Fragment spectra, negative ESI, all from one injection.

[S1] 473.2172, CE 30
dominant [60-100%]: 237.110 [C13H17O4-] | major [25-60%]: 235.094 [C13H15O4-] | minor [5-25%]: 153.053 [C8H9O3-], 193.121 [C12H17O2-]
Assignment: Likely formula C26H34O8 ([M-H]-, ion C26H33O8-).
Ranked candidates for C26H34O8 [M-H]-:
  22% Agrimophol, CCCC(=O)c1c(O)c(CC2(C)C(=O)C(C(=O)C(C)CC)=C(O)C(C)=C2O)c(O)c(C)c1OC
  3% COc1c(C)c(O)c(CC2(C)C(O)=C(C)C(=O)C(C(=O)C(C)C)=C2O)c(O)c1C(=O)CC(C)C
  75% none of these

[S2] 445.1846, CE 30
dominant [60-100%]: 209.079 [C11H13O4-], 221.079 [C12H13O4-], 249.110 [C14H17O4-], 445.183 [precursor] | major [25-60%]: 237.111 [C13H17O4-]
Assignment: Likely formula C24H30O8 ([M-H]-, ion C24H29O8-).
Ranked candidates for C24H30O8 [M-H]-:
  30% Margaspidin, CCCC(=O)c1c(O)c(C)c(O)c(Cc2c(O)c(C(=O)CCC)c(O)c(C)c2OC)c1O
  13% Saroaspidin A, Cc1c(O)c(CC2=C(O)C(C)(C)C(=O)C(C(=O)C(C)C)=C2O)c(O)c(C(=O)C(C)C)c1O
  7% CCCC(=O)c1c(O)c(C)c(O)c(Cc2c(O)c(C)c(OC)c(C(=O)CCC)c2O)c1O
  3% CCCC(=O)c1c(O)c(Cc2c(O)cc(O)c(C(=O)C(C)CC)c2O)c(O)c(C)c1OC
  47% none of these

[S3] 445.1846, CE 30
dominant [60-100%]: 209.079 [C11H13O4-], 221.079 [C12H13O4-], 445.182 [precursor] | major [25-60%]: 223.095 [C12H15O4-], 235.095 [C13H15O4-] | minor [5-25%]: 96.857, 96.863
Assignment: The ion is C24H29O8-.

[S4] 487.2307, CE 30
dominant [60-100%]: 237.111 [C13H17O4-] | major [25-60%]: 125.058, 139.037, 151.037, 249.110 [C14H17O4-], 251.090 [C13H15O5-]
Assignment: The ion is C27H35O8-.

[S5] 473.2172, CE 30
dominant [60-100%]: 237.111 [C13H17O4-] | major [25-60%]: 235.094 [C13H15O4-] | minor [5-25%]: 193.120 [C12H17O2-], 223.094 [C12H15O4-], 237.073 [C12H13O5-], 473.212 [precursor]
Assignment: Likely formula C26H34O8 ([M-H]-, ion C26H33O8-).
Ranked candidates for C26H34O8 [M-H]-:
  22% Agrimophol, CCCC(=O)c1c(O)c(CC2(C)C(=O)C(C(=O)C(C)CC)=C(O)C(C)=C2O)c(O)c(C)c1OC
  3% COc1c(C)c(O)c(CC2(C)C(O)=C(C)C(=O)C(C(=O)C(C)C)=C2O)c(O)c1C(=O)CC(C)C
  75% none of these

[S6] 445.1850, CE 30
dominant [60-100%]: 209.079 [C11H13O4-], 221.079 [C12H13O4-], 445.185 [precursor] | major [25-60%]: 223.094 [C12H15O4-], 235.095 [C13H15O4-]
Assignment: The ion is C24H29O8-.
